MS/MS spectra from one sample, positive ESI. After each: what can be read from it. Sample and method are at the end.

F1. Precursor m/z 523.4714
# Tall, above 50% of base peak
57.0703 [C4H9+]	71.0858 [C5H11+]	85.1015 [C6H13+]	91.9514	95.0860 [C7H11+]	109.1019 [C8H13+]
# Medium, 10-50%
67.0545 [C5H7+]	69.0700 [C5H9+]	81.0703 [C6H9+]	83.0858 [C6H11+]	97.1016 [C7H13+]	123.1171 [C9H15+]	239.2385 [C16H31O+]	264.1015	304.3707	523.4681 [C33H63O4+ precursor]
Result: Ion C33H63O4+, likely [M+H-H2O]+ of C33H64O5; structure open. Likely class: Glycerolipids. RT 21.6 min. Energy setting: 27.5.

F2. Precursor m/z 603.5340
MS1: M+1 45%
# Tall, above 50% of base peak
67.0546 [C5H7+]	69.0702 [C5H9+]	81.0702 [C6H9+]	83.0858 [C6H11+]	95.0859 [C7H11+]	97.1016 [C7H13+]	109.1017 [C8H13+]	121.1017 [C9H13+]	135.1173 [C10H15+]	603.5368 [C39H71O4+ precursor]
# Medium, 10-50%
55.0548 [C4H7+]	57.0704 [C4H9+]	71.0859 [C5H11+]	79.0546 [C6H7+]	85.1014 [C6H13+]	93.0704 [C7H9+]	107.0859 [C8H11+]	111.1173 [C8H15+]	123.1173 [C9H15+]	149.1330 [C11H17+]	247.2426 [C18H31+]	265.2539 [C18H33O+]
Result: Ion C39H71O4+, likely [M+H-H2O]+ of C39H72O5; structure open. Likely class: Glycerolipids. RT 21.4 min. Energy setting: 27.5.

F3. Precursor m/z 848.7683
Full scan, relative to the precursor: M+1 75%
# Tall, above 50% of base peak
91.9539	549.4878 [C35H65O4+]
# Medium, 10-50%
71.0858 [C5H11+]	83.0857 [C6H11+]	91.9477	95.0860 [C7H11+]	97.1015 [C7H13+]	109.1019 [C8H13+]	169.1812	265.2534 [C18H33O+]	329.6767	575.5004 [C37H67O4+]	577.5201 [C37H69O4+]	765.9907
Result: [M+NH4]+ of TG 50:2, C53H98O6 (rule-based lipid annotation). Only the total of carbons and double bonds is known. RT 21.4 min. Energy setting: 27.5.

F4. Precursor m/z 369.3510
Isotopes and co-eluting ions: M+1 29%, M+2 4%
# Tall, above 50% of base peak
369.3526 [C27H45+ precursor]
# Medium, 10-50%
81.0701 [C6H9+]	95.0858 [C7H11+]	109.1016 [C8H13+]	135.1173 [C10H15+]	147.1173 [C11H15+]	149.1329 [C11H17+]	161.1331 [C12H17+]	175.1486 [C13H19+ (loss of C14H26)]	215.1799 [C16H23+ (loss of C11H22)]
# Short, below 10%
71.0858 [C5H11+]	83.0858 [C6H11+]	97.1015 [C7H13+]	107.0859 [C8H11+]	121.1016 [C9H13+]	123.1173 [C9H15+]	133.1016 [C10H13+]	189.1646 [C14H21+ (loss of C13H24)]	203.1800 [C15H23+ (loss of C12H22)]	243.2109 [C18H27+ (loss of C9H18)]	257.2271 [C19H29+ (loss of C8H16)]	259.2430 [C19H31+ (loss of C8H14)]
Result: The ion is C27H45+. Likely class: Steroids and steroid derivatives. RT 21.4 min. Energy setting: 27.5.

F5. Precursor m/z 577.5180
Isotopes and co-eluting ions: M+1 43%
# Tall, above 50% of base peak
57.0704 [C4H9+]	71.0858 [C5H11+]	81.0702 [C6H9+]	83.0858 [C6H11+]	85.1015 [C6H13+]	95.0859 [C7H11+]	97.1015 [C7H13+]	109.1016 [C8H13+]	577.5171 [C37H69O4+ precursor]
# Medium, 10-50%
55.0547 [C4H7+]	67.0546 [C5H7+]	69.0702 [C5H9+]	93.0704 [C7H9+]	107.0858 [C8H11+]	111.1170 [C8H15+]	121.1016 [C9H13+]	123.1173 [C9H15+]	135.1172 [C10H15+]	137.1328 [C10H17+]	239.2382 [C16H31O+]	247.2429 [C18H31+]	265.2524 [C18H33O+]
Result: The ion is C37H69O4+. RT 21.3 min. Energy setting: 27.5.

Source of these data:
Species: Mus musculus
Acquired on: Thermo Q Exactive Orbitrap
Medium: linoleic acid-enriched diet
Material: blood plasma
Treatment: dimethyl fumarate
Sample metadata: sample source: Plasma; chromatography: Reversed phase; Thermo Acclaim C30 (150 x 2.1mm,3um)
Study: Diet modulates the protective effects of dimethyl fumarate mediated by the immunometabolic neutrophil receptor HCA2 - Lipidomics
